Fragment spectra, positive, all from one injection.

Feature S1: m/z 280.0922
'221.019','100' = C5H11NaO6P+|'104.107','87' = C5H14NO+ choline|'86.096','26' = C5H12N+
Call: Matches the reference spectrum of Glycero-3-phosphocholine. Formula C8H20NO6P, ion [M+Na]+, structure C[N+](C)(C)CCOP(=O)([O-])OCC(O)CO. tR 9.0 min.

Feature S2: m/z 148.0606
'148.061','2' = C5H10NO4+ (precursor)|'130.050','15' = C5H8NO3+|'102.055','28' = C4H8NO2+|'87.044','5'|'85.028','2' = C4H5O2+|'84.044','100' = C4H6NO+|'62.982','9'|'56.050','3' = C3H6N+
Call: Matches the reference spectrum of glutamic acid. Formula C5H9NO4, ion [M+H]+, structure NC(CCC(=O)O)C(=O)O. Compound class: Carboxylic acids and derivatives. tR 9.9 min.

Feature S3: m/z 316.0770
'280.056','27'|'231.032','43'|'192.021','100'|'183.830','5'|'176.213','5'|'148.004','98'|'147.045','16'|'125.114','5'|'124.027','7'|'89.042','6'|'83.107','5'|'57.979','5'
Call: No annotation. tR 8.6 min.

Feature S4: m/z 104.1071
'104.107','100' = C5H14NO+ (precursor)|'87.044','1'|'86.060','1'|'64.016','2'|'62.982','14'|'60.081','15' = C3H10N+ protonated trimethylamine|'58.065','4' = C3H8N+ dimethyliminium
Call: Choline, C[N+](C)(C)CCO; C5H14NO, [M]+. No standard was run. Class: Organonitrogen compounds. tR 8.9 min.
Structure candidates for C5H14NO [M]+, most likely first: Choline, C[N+](C)(C)CCO (92%) | not listed (8%)

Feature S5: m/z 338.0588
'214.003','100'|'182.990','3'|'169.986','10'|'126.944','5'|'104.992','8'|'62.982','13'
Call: Unassigned. tR 8.6 min.

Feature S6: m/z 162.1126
'144.066','54'|'134.082','15' = C5H12NO3+|'132.066','8' = C5H10NO3+|'127.039','14'|'126.055','23'|'116.071','11' = C5H10NO2+|'114.055','94' = C5H8NO2+|'103.039','8' = C4H7O3+|'102.055','11' = C4H8NO2+|'101.023','9'|'99.044','9' = C5H7O2+|'98.096','35' = C6H12N+|'98.060','59' = C5H8NO+|'97.029','28'|'96.045','18' = C5H6NO+|'86.060','11' = C4H8NO+|'85.028','30' = C4H5O2+|'84.044','90' = C4H6NO+|'81.033','9' = C5H5O+|'80.049','8' = C5H6N+|'74.060','11' = C3H8NO+|'72.044','100' = C3H6NO+|'70.065','22' = C4H8N+|'69.034','12' = C4H5O+|'68.049','9' = C4H6N+|'60.045','29' = C2H6NO+|'57.034','8' = C3H5O+|'56.050','14' = C3H6N+
Call: Ion formula C7H16NO3+; adduct and structure open. tR 7.4 min.

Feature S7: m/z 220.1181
'220.118','3' = C9H18NO5+ (precursor)|'202.107','15' = C9H16NO4+|'184.098','12' = C9H14NO3+|'174.128','8'|'174.114','3'|'164.108','3'|'160.097','3' = C7H14NO3+|'156.102','3' = C8H14NO2+|'142.087','11' = C7H12NO2+|'131.053','3'|'124.076','20' = C7H10NO+|'116.034','12' = C4H6NO3+|'113.060','3' = C6H9O2+|'111.045','3'|'103.075','11' = C5H11O2+|'100.039','6' = C4H6NO2+|'98.024','14' = C4H4NO2+|'95.049','9' = C6H7O+|'90.055','100' = C3H8NO2+|'85.065','17' = C5H9O+|'84.081','7'|'73.029','3' = C3H5O2+|'72.081','4'|'72.044','15' = C3H6NO+|'69.070','4' = C5H9+|'67.054','5' = C5H7+|'59.049','5' = C3H7O+|'57.070','7' = C4H9+
Call: Level 2: pantothenic acid | C9H17NO5 | [M+H]+ | CC(C)(CO)C(O)C(=O)NCCC(=O)O. Class: Organic oxygen compounds > Organooxygen compounds. tR 7.4 min.

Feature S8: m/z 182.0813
'182.082','9' = C9H12NO3+ (precursor)|'165.055','14' = C9H9O3+|'154.086','16'|'152.172','7'|'147.044','19' = C9H7O2+|'138.968','5'|'136.076','100' = C8H10NO+|'123.044','32' = C7H7O2+|'119.049','17' = C8H7O+|'106.021','6'|'100.112','7'|'91.054','14' = C7H7+|'82.945','11'|'80.948','6'
Call: Neutral formula C9H11NO3 ([M+H]+); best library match Tyrosine, SMILES NC(Cc1ccc(O)cc1)C(=O)O. Compound class: Organic acids and derivatives / Carboxylic acids and derivatives. tR 8.0 min.

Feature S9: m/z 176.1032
'159.076','57' = C6H11N2O3+|'158.137','3'|'141.066','4'|'135.003','26'|'127.048','2'|'120.081','2'|'116.071','14' = C5H10NO2+|'115.086','18' = C5H11N2O+|'114.055','15' = C5H8NO2+|'113.071','100' = C5H9N2O+|'86.060','2'|'70.065','85' = C4H8N+
Call: Level 2: Citrulline | C6H13N3O3 | [M+H]+ | NC(=O)NCCCC(N)C(=O)O. tR 9.3 min.

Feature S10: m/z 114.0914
'70.065','100' = C4H8N+
Call: Ion C6H12NO+, likely [M+H]+ of C6H11NO; structure open. tR 9.3 min.
Structure candidates for C6H11NO [M+H]+, most likely first: 2,4,5-trimethyl-2,5-dihydro-1,3-oxazole, CC1=NC(C)OC1C (26%) | not listed (74%)

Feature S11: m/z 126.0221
'126.022','100' = C2H8NO3S+ (precursor)|'122.879','3'|'109.076','5'|'108.045','9'|'108.011','44' = C2H6NO2S+|'98.060','4'|'93.044','3'|'85.028','15'|'84.044','8'|'80.971','3'
Call: Taurine, NCCS(=O)(=O)O; C2H7NO3S, [M+H]+. No standard was run. Class: Organic sulfonic acids and derivatives. tR 7.4 min.
Structure candidates for C2H7NO3S [M+H]+, most likely first: Taurine, NCCS(=O)(=O)O (93%) | not listed (7%)

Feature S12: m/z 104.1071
'104.107','100' = C5H14NO+ (precursor)|'95.910','1'|'86.060','1'|'64.016','11'|'62.982','17'|'60.081','18' = C3H10N+ protonated trimethylamine|'58.065','14' = C3H8N+ dimethyliminium|'56.949','1'|'55.042','1'|'50.010','1'
Call: Choline, C[N+](C)(C)CCO; C5H14NO, [M]+. No standard was run. tR 8.2 min.
Structure candidates for C5H14NO [M]+, most likely first: Choline, C[N+](C)(C)CCO (91%) | not listed (9%)

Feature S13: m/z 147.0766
'147.077','3' = C5H11N2O3+ (precursor)|'130.050','65' = C5H8NO3+|'129.084','2'|'123.965','18'|'102.055','4' = C4H8NO2+|'101.071','5' = C4H9N2O+|'84.044','100' = C4H6NO+|'64.927','5'
Call: C5H10N2O3, seen as [M+H]+. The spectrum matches Glutamine, N=C(O)CCC(N)C(=O)O (MSI level 2). Compound class: Organic acids and derivatives / Carboxylic acids and derivatives. tR 9.8 min.

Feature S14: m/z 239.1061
'239.106','100' = C8H19N2O4S+ (precursor)|'237.089','2'|'221.095','2' = C8H17N2O3S+|'195.080','1' = C6H15N2O3S+|'192.056','3'|'164.038','1' = C5H10NO3S+|'152.037','6' = C4H10NO3S+|'143.118','2' = C7H15N2O+|'141.139','1'|'131.118','39' = C6H15N2O+|'128.095','3'|'112.100','6'|'99.092','1' = C5H11N2+|'88.076','12' = C4H10NO+|'84.081','4' = C5H10N+|'70.065','3' = C4H8N+
Call: Neutral formula C8H18N2O4S ([M+H]+); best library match 4-(2-Hydroxyethyl)-1-piperazineethanesulfonic acid, SMILES O=S(=O)([O-])CCN1CC[NH+](CCO)CC1. tR 7.7 min.

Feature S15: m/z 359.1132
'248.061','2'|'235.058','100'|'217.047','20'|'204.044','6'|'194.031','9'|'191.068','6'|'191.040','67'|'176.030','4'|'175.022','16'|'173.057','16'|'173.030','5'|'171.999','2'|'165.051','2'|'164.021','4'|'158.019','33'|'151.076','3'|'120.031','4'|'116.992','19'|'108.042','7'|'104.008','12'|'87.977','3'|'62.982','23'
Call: No confident match or formula. tR 9.3 min.

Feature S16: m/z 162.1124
'162.113','100' = C7H16NO3+ (precursor)|'138.022','5'|'121.087','6' = C5H13O3+|'113.009','5'|'103.039','41' = C4H7O3+|'102.091','15' = C5H12NO+|'85.028','14' = C4H5O2+|'80.948','27'|'72.045','5' = C3H6NO+|'62.982','7'|'60.081','19' = C3H10N+
Call: Ion formula C7H16NO3+; adduct and structure open. tR 8.4 min.

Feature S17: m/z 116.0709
'116.071','31' = C5H10NO2+ (precursor)|'70.065','100' = C4H8N+ pyrrolinium (proline/pyrrolidine immonium)
Call: Proline, O=C(O)C1CCCN1; C5H9NO2, [M+H]+. No standard was run. Class: Carboxylic acids and derivatives. tR 8.7 min.
Structure candidates for C5H9NO2 [M+H]+, most likely first: Proline, O=C(O)C1CCCN1 (90%) | not listed (10%)

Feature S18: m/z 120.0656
'120.066','8' = C4H10NO3+ (precursor)|'102.055','26' = C4H8NO2+|'84.044','4'|'74.060','100' = C3H8NO+|'57.034','3'|'56.050','47' = C3H6N+
Call: Ion C4H10NO3+, likely [M+H]+ of C4H9NO3; structure open. Class: Carboxylic acids and derivatives. tR 8.5 min.

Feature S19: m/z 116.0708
'116.071','30' = C5H10NO2+ (precursor)|'70.065','100' = C4H8N+
Call: Ion C5H10NO2+, likely [M+H]+ of C5H9NO2; structure open. Class: Carboxylic acids and derivatives. tR 9.7 min.
Structure candidates for C5H9NO2 [M+H]+, most likely first: Proline, O=C(O)C1CCCN1 (40%) | Allylglycine, C=CCC(N)C(=O)O (3%) | not listed (57%)

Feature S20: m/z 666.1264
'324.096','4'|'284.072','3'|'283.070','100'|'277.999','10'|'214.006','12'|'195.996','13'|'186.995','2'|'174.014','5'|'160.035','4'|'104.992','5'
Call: Unknown. tR 7.8 min.

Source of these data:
Species: Mus musculus
Instrument: Q Exactive
This injection: method: Q Exactive; 13C6-glucose labelling; material: bone marrow-derived macrophages
Study: Hexokinase BMDM Metabolomics fully labeled carbon glucose
